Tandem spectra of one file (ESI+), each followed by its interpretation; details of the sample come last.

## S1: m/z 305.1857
{m=95.0850;h=94 [C7H11+] m=110.0986;h=58 m=120.0803;h=75 [C8H10N+] m=121.0895;h=84 m=124.0746;h=125 m=132.0448;h=50 [C8H6NO+] m=138.0924;h=281 [C8H12NO+] m=162.0467;h=58 m=166.0838;h=122 m=167.0929;h=56 m=168.0616;h=89 m=180.0663;h=59 [C9H10NO3+] m=180.1015;h=1000 [C10H14NO2+] m=214.1185;h=49 m=217.1338;h=58 [C13H17N2O+] m=245.1282;h=115 [C14H17N2O2+] m=245.1611;h=64 m=287.1364;h=52}
-> Ion formula C17H25N2O3+; adduct and structure open. Retention 4.2 min.

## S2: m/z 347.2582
{m=105.0700;h=186 [C8H9+] m=107.0859;h=188 [C8H11+] m=109.1012;h=111 [C8H13+] m=119.0856;h=161 [C9H11+] m=121.1013;h=229 [C9H13+] m=133.1017;h=165 [C10H13+] m=135.1164;h=274 [C10H15+] m=145.1011;h=323 [C11H13+] m=147.1177;h=426 [C11H15+] m=159.1174;h=355 [C12H15+] m=161.1326;h=416 [C12H17+] m=173.1333;h=236 [C13H17+] m=175.1473;h=129 m=201.1646;h=110 [C15H21+] m=255.2115;h=1000 [C19H27+] m=256.2148;h=249 m=311.2372;h=153 [C22H31O+] m=329.2475;h=425 [C22H33O2+]}
-> Ion formula C22H35O3+; adduct and structure open. Class: Steroids and steroid derivatives. Retention 5.3 min.

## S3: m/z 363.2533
{m=105.0702;h=308 [C8H9+] m=119.0862;h=318 [C9H11+] m=121.0655;h=306 [C8H9O+] m=145.1014;h=524 [C11H13+] m=147.1186;h=534 m=157.1009;h=336 [C12H13+] m=159.1178;h=496 [C12H15+] m=171.1172;h=454 [C13H15+] m=173.1322;h=434 [C13H17+] m=185.1335;h=519 [C14H17+] m=187.1475;h=346 m=199.1482;h=464 [C15H19+] m=253.1960;h=313 [C19H25+] m=255.2108;h=399 [C19H27+] m=269.1904;h=1000 [C19H25O+] m=281.2275;h=877 [C21H29+] m=297.2214;h=805 [C21H29O+] m=299.2371;h=856 [C21H31O+]}
-> Ion formula C22H35O4+; adduct and structure open. Class: Steroids and steroid derivatives. Retention 5.6 min.

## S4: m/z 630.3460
{m=173.1284;h=147 [C8H17N2O2+] m=185.0927;h=73 [C8H13N2O3+] m=201.1272;h=96 [C14H17O+] m=213.0874;h=97 [C9H13N2O4+] m=223.0251;h=88 m=230.1145;h=1000 m=231.1147;h=95 m=241.0411;h=96 m=270.1442;h=96 m=296.2000;h=194 m=297.0666;h=150 m=317.1477;h=202 m=318.1520;h=66 m=401.2310;h=73 m=425.0022;h=83 m=427.0299;h=62 m=443.0162;h=69 m=630.3419;h=109 [C27H48N7O10+ precursor]}
-> Ion C27H48N7O10+, likely [M+H]+ of C27H47N7O10; structure open. Class: Polypeptides. Retention 3.5 min.

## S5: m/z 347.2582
{m=95.0869;h=102 m=107.0855;h=205 [C8H11+] m=109.1019;h=152 [C8H13+] m=121.1023;h=128 [C9H13+] m=133.1022;h=177 [C10H13+] m=135.1167;h=159 [C10H15+] m=145.1020;h=264 [C11H13+] m=147.1177;h=339 [C11H15+] m=159.1165;h=224 [C12H15+] m=161.1334;h=355 [C12H17+] m=173.1323;h=232 [C13H17+] m=175.1473;h=138 m=187.1472;h=115 m=253.1953;h=200 [C19H25+] m=255.2106;h=1000 [C19H27+] m=256.2165;h=246 m=283.2433;h=204 [C21H31+] m=329.2474;h=303 [C22H33O2+]}
-> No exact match. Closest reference: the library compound, CC(C=CC(=O)O)C1CCC2C3CCC4CC(O)CCC4(C)C3CC(O)C12C ([M+H-H2O]+ 373.2737), shifted by -26.0157 (-C2H2). (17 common, 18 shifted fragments) That gives C22H35O3+. Treat the relationship as a lead only. Retention 5.8 min.

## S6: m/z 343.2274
{m=121.0658;h=441 [C8H9O+] m=121.1019;h=209 [C9H13+] m=135.1176;h=231 [C10H15+] m=143.0860;h=331 [C11H11+] m=145.1022;h=481 [C11H13+] m=147.1162;h=358 [C11H15+] m=149.1328;h=230 [C11H17+] m=159.1180;h=282 [C12H15+] m=161.1321;h=290 [C12H17+] m=171.1177;h=235 [C13H15+] m=183.1174;h=266 [C14H15+] m=185.1337;h=641 [C14H17+] m=199.1474;h=315 m=251.1783;h=212 m=259.1688;h=230 m=269.1901;h=1000 [C19H25O+] m=270.1926;h=258 m=297.2206;h=371}
-> Ion formula C22H31O3+; adduct and structure open. Retention 5.6 min.

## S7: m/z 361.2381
{m=121.0652;h=304 [C8H9O+] m=135.1185;h=250 m=143.0856;h=196 [C11H11+] m=145.1013;h=438 [C11H13+] m=147.1166;h=413 [C11H15+] m=149.1334;h=220 [C11H17+] m=157.1024;h=227 [C12H13+] m=159.1177;h=316 [C12H15+] m=173.1336;h=249 [C13H17+] m=185.1335;h=551 [C14H17+] m=199.1482;h=260 [C15H19+] m=213.1651;h=180 [C16H21+] m=251.1810;h=271 [C19H23+] m=267.1749;h=192 [C19H23O+] m=269.1902;h=1000 [C19H25O+] m=270.1930;h=222 m=297.2221;h=438 [C21H29O+] m=325.2150;h=226}
-> Ion C22H33O4+, likely [M+H]+ of C22H32O4; structure open. Retention 5.6 min.
Ranked candidates for C22H32O4 [M+H]+: 9alpha-hydroxy-3-oxo-23,24-bisnorchol-4-en-22-oate, CC(C(=O)O)C1CCC2C3CCC4=CC(=O)CCC4(C)C3(O)CCC12C: 10%; CC1CC2C3CCC4=CC(=O)CCC4(C)C3CCC2(C)C1C(O)C(=O)O: 5%; CC(C(=O)O)C1CCC2C3CCC4=CC(=O)CCC4(C)C3CC(O)C12C (in silico): 5%; CC(C(=O)O)C1(O)CCC2C3CCC4=CC(=O)CCC4(C)C3CCC21C: 4%; other: 76%

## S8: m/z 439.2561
{m=109.0760;h=138 [C6H9N2+] m=124.0868;h=59 [C6H10N3+] m=126.1041;h=165 m=153.0668;h=77 [C7H9N2O2+] m=168.1110;h=48 m=170.0930;h=544 [C7H12N3O2+] m=171.0967;h=77 m=180.1133;h=120 [C9H14N3O+] m=197.1402;h=253 [C9H17N4O+] m=206.0898;h=82 m=217.1449;h=59 m=224.1047;h=129 [C12H16O4+•] m=241.1297;h=721 [C10H17N4O3+] m=242.1342;h=94 m=249.1160;h=56 m=395.2635;h=50 m=421.2461;h=66 [C21H33N4O5+] m=439.2548;h=1000 [C21H35N4O6+ precursor]}
-> Ion C21H35N4O6+, likely [M+H]+ of C21H34N4O6; structure open. Retention 3.8 min.

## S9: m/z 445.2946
{m=99.0437;h=73 [C5H7O2+] m=109.1019;h=106 [C8H13+] m=121.1006;h=129 [C9H13+] m=133.1033;h=89 m=143.0877;h=71 m=145.1023;h=65 [C11H13+] m=147.1188;h=89 m=149.0956;h=84 [C10H13O+] m=157.1013;h=304 [C12H13+] m=159.1170;h=204 [C12H15+] m=165.0910;h=92 [C10H13O2+] m=175.1120;h=153 [C12H15O+] m=197.1331;h=117 [C15H17+] m=253.1951;h=916 [C19H25+] m=254.2012;h=194 m=271.2069;h=1000 [C19H27O+] m=272.2095;h=234 m=445.2945;h=149 [C27H41O5+ precursor]}
-> Ion C27H41O5+, likely [M+H]+ of C27H40O5; structure open. Class: Steroids and steroid derivatives. Retention 7.0 min.

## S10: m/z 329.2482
{m=93.0706;h=153 [C7H9+] m=95.0869;h=124 m=105.0700;h=170 [C8H9+] m=107.0865;h=234 [C8H11+] m=119.0860;h=122 [C9H11+] m=121.1014;h=140 [C9H13+] m=133.1012;h=157 [C10H13+] m=135.1170;h=178 [C10H15+] m=145.1013;h=356 [C11H13+] m=147.1173;h=303 [C11H15+] m=149.1328;h=178 [C11H17+] m=159.1176;h=314 [C12H15+] m=161.1326;h=433 [C12H17+] m=173.1334;h=247 [C13H17+] m=175.1476;h=145 [C13H19+] m=255.2112;h=1000 [C19H27+] m=256.2149;h=215 m=329.2465;h=162 [C22H33O2+ precursor]}
-> Ion formula C22H33O2+; adduct and structure open. Class: Steroids and steroid derivatives. Possibly an in-source product of S5. Retention 5.8 min.

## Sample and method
Organism or sample type: Acinonyx jubatus
MS platform: maXis
Run details: time: DAY 3; treatment: diet change to new meat diet; material: feces; health: healthy; method: C18 positive ESI maXis
Study: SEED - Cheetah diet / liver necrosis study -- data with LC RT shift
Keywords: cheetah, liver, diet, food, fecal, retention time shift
